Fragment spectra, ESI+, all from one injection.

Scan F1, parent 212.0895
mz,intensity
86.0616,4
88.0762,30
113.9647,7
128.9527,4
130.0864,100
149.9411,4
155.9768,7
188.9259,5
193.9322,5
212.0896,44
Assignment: Assigned ions: 130.0864 C6H12NO2+, 88.0762 C4H10NO+. Ion C8H15NNaO4+, likely [M+Na]+ of C8H15NO4; structure open. Likely class: Carboxylic acids and derivatives. Retention 490 s.
Chance of each structure for C8H15NO4 [M+Na]+: CC(=O)OCCN(CCO)C(C)=O (in silico): 20%; 2-(2-acetyloxyethylamino)ethyl acetate, CC(=O)OCCNCCOC(C)=O: 4%; none of these: 76%

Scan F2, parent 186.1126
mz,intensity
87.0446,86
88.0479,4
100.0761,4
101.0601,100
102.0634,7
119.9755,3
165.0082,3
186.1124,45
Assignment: Peaks explained: 101.0601 C5H9O2+, 87.0446 C4H7O2+. Composition C9H16NO3+; not identified further. Retention 460 s.

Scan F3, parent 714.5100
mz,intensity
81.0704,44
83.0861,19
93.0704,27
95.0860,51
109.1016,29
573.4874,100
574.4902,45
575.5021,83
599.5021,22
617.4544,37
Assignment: Peaks explained: 95.0860 C7H11+, 81.0704 C6H9+. Fragments are those of a phosphatidylethanolamine. Mass fits PE 34:3, C39H72NO8P, as [M+H]+. Retention 456 s.

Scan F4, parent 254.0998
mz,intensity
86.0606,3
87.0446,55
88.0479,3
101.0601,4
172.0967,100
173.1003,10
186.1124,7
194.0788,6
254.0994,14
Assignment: Ion C10H17NNaO5+, likely [M+Na]+ of C10H17NO5; structure open. Likely class: Carboxylic acids and derivatives. This ion alone may not settle the call. Retention 449 s.

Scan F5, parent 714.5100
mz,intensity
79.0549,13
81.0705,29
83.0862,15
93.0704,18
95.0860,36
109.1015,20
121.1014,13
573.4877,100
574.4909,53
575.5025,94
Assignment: Peaks explained: 95.0860 C7H11+, 81.0705 C6H9+. phosphatidylethanolamine; PE 34:3; C39H72NO8P; [M+H]+. Retention 469 s.

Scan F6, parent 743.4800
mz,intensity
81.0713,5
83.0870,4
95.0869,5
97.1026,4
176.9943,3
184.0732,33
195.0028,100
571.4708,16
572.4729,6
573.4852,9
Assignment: Unassigned. Retention 459 s.

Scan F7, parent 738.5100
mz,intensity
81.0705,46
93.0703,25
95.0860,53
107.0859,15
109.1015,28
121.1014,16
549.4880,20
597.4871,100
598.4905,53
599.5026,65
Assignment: Assigned ions: 109.1015 C8H13+, 95.0860 C7H11+, 81.0705 C6H9+. [M+H]+ of PE 36:5, C41H72NO8P (rule-based lipid annotation). Retention 470 s.

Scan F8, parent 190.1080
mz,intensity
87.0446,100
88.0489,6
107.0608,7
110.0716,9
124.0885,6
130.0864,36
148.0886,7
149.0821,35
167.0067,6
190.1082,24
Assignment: Fragments: 149.0821 C6H13O4+, 130.0864 C6H12NO2+, 87.0446 C4H7O2+. Composition C8H16NO4+; not identified further. Retention 448 s.

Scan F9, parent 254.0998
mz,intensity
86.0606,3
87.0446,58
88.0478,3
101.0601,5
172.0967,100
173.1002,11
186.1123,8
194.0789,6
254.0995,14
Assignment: Ion C10H17NNaO5+, likely [M+Na]+ of C10H17NO5; structure open. Likely class: Carboxylic acids and derivatives. This ion alone may not settle the call. Retention 456 s.

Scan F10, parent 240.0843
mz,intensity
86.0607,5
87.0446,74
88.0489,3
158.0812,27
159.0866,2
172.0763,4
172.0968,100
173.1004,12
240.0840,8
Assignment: Ion C9H15NNaO5+, likely [M+Na]+ of C9H15NO5; structure open. Likely class: Carboxylic acids and derivatives. This ion alone may not settle the call. Retention 463 s.

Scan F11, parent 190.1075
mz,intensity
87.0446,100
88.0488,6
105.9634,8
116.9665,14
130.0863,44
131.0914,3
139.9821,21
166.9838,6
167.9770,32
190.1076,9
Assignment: Fragment formulas: 130.0863 C6H12NO2+, 87.0446 C4H7O2+. Composition C8H16NO4+; not identified further. Likely class: Carboxylic acids and derivatives. Retention 493 s.

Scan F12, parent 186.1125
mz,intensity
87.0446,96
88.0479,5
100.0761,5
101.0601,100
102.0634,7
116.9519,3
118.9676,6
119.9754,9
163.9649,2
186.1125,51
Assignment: Composition C9H16NO3+; not identified further. Retention 466 s.

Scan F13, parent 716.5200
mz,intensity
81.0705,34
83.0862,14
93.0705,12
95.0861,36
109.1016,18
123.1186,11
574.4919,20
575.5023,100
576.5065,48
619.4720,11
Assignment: PE 34:2, C39H74NO8P, [M+H]+; phosphatidylethanolamine by its class-specific fragments. Retention 462 s.

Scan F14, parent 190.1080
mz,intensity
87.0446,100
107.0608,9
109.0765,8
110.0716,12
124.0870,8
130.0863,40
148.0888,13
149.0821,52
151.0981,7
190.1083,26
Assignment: Peaks explained: 149.0821 C6H13O4+, 87.0446 C4H7O2+. Composition C8H16NO4+; not identified further. Retention 455 s.

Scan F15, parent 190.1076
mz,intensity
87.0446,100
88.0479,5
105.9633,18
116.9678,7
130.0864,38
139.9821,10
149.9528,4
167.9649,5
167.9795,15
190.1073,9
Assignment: Fragments: 130.0864 C6H12NO2+, 87.0446 C4H7O2+. Composition C8H16NO4+; not identified further. Likely class: Carboxylic acids and derivatives. Retention 477 s.

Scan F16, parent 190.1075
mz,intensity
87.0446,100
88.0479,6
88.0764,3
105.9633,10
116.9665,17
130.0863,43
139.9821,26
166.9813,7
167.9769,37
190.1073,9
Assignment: Assigned ions: 130.0863 C6H12NO2+, 87.0446 C4H7O2+. Composition C8H16NO4+; not identified further. Likely class: Carboxylic acids and derivatives. Retention 499 s.

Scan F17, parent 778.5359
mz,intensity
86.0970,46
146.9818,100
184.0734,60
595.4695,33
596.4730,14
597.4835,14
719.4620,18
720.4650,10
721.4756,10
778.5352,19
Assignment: Peaks explained: 146.9818 C2H5NaO4P+, 86.0970 C5H12N+. Composition C42H78NNaO8P+; not identified further. Likely class: Glycerophospholipids. Retention 463 s.

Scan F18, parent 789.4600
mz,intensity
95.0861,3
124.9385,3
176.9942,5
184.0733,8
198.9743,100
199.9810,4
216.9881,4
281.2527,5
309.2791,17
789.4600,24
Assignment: No annotation. Retention 460 s.

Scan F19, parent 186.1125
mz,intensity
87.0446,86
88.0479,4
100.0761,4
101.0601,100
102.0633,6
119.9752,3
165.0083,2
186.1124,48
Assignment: Fragments: 101.0601 C5H9O2+, 87.0446 C4H7O2+. Composition C9H16NO3+; not identified further. Retention 448 s.

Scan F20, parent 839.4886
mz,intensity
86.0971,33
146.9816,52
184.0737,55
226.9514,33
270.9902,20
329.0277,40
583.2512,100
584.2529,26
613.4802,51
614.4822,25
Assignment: Not annotated. Retention 465 s.

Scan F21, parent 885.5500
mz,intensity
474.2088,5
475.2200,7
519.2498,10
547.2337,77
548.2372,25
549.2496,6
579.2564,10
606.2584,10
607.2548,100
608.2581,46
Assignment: No confident match or formula. Retention 451 s.

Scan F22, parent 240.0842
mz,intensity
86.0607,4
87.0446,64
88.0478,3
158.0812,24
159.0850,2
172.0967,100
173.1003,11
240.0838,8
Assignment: Ion C9H15NNaO5+, likely [M+Na]+ of C9H15NO5; structure open. Likely class: Carboxylic acids and derivatives. This ion alone may not settle the call. Retention 457 s.

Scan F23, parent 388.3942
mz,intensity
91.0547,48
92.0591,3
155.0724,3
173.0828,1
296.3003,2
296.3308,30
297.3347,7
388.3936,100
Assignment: Unassigned. Retention 455 s.

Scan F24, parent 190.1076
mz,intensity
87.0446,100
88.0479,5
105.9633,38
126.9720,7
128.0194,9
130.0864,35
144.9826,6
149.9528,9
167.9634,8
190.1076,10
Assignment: Assigned ions: 130.0864 C6H12NO2+, 87.0446 C4H7O2+. Composition C8H16NO4+; not identified further. Likely class: Carboxylic acids and derivatives. Retention 472 s.

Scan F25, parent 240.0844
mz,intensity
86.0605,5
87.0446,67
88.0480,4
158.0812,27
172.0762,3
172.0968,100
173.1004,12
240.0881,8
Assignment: Ion C9H15NNaO5+, likely [M+Na]+ of C9H15NO5; structure open. Likely class: Carboxylic acids and derivatives. This ion alone may not settle the call. Retention 446 s.

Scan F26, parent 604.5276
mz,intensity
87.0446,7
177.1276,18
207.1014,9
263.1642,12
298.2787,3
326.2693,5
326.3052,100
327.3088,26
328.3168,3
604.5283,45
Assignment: Not annotated. Retention 447 s.

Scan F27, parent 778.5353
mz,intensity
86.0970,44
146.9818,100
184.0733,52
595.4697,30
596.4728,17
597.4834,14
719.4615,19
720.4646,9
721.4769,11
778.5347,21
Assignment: Peaks explained: 146.9818 C2H5NaO4P+, 86.0970 C5H12N+. Composition C42H78NNaO8P+; not identified further. Likely class: Glycerophospholipids. Retention 456 s.

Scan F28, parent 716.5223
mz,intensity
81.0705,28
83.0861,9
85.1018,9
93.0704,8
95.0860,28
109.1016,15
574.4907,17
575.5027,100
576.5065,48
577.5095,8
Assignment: Peaks explained: 109.1016 C8H13+, 95.0860 C7H11+, 93.0704 C7H9+, 85.1018 C6H13+, 83.0861 C6H11+, 81.0705 C6H9+. PE 34:2, C39H74NO8P, [M+H]+; phosphatidylethanolamine by its class-specific fragments. Retention 468 s.

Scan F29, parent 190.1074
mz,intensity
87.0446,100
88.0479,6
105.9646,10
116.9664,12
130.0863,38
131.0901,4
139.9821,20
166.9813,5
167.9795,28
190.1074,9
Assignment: Fragment formulas: 130.0863 C6H12NO2+, 87.0446 C4H7O2+. Composition C8H16NO4+; not identified further. Likely class: Carboxylic acids and derivatives. Retention 488 s.

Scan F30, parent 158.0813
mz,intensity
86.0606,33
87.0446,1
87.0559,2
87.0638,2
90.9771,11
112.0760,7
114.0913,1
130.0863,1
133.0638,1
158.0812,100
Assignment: Fragments: 112.0760 C6H10NO+, 86.0606 C4H8NO+. Composition C7H12NO3+; not identified further. Retention 462 s.

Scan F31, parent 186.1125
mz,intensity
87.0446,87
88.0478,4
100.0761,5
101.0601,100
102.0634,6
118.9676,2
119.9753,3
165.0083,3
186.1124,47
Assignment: Main product ions: 101.0601 C5H9O2+, 100.0761 C5H10NO+, 87.0446 C4H7O2+. Composition C9H16NO3+; not identified further. Retention 454 s.

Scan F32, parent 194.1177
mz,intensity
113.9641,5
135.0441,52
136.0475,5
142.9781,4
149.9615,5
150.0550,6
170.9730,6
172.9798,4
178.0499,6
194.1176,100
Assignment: Fragments: 150.0550 C8H8NO2+, 135.0441 C8H7O2+. Composition C11H16NO2+; not identified further. Retention 488 s.

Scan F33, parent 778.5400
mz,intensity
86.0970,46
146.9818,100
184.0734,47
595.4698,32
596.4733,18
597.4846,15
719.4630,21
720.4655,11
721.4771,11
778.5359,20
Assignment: Peaks explained: 719.4630 C39H69NaO8P+, 146.9818 C2H5NaO4P+, 86.0970 C5H12N+. Ion C42H78NNaO8P+, likely [M+Na]+ of C42H78NO8P; structure open. Likely class: Glycerophospholipids. Retention 444 s.

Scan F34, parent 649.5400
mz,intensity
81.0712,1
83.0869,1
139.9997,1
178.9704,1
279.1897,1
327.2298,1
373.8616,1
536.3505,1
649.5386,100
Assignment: Unknown. Retention 454 s.

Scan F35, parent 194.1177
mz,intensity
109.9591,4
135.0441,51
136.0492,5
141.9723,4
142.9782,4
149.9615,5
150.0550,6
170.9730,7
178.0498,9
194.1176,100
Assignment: Main product ions: 150.0550 C8H8NO2+, 135.0441 C8H7O2+. Composition C11H16NO2+; not identified further. Retention 498 s.

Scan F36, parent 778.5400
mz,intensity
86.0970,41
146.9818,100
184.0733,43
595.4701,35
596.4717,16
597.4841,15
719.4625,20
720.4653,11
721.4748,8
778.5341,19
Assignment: Main product ions: 719.4625 C39H69NaO8P+, 146.9818 C2H5NaO4P+, 86.0970 C5H12N+. Ion C42H78NNaO8P+, likely [M+Na]+ of C42H78NO8P; structure open. Likely class: Glycerophospholipids. Retention 450 s.

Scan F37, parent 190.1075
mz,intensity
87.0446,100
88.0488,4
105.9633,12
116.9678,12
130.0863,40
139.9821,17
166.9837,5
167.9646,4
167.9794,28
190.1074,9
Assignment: Assigned ions: 130.0863 C6H12NO2+, 87.0446 C4H7O2+. Composition C8H16NO4+; not identified further. Likely class: Carboxylic acids and derivatives. Retention 483 s.

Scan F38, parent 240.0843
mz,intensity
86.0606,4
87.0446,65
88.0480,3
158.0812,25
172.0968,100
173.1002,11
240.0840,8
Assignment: Ion C9H15NNaO5+, likely [M+Na]+ of C9H15NO5; structure open. Likely class: Carboxylic acids and derivatives. This ion alone may not settle the call. Retention 451 s.

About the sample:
MS platform: Q-Exactive
Run type: blank
Method: Q-Exactive LC-MS/MS
Data set: 3D-Maize I
Accession: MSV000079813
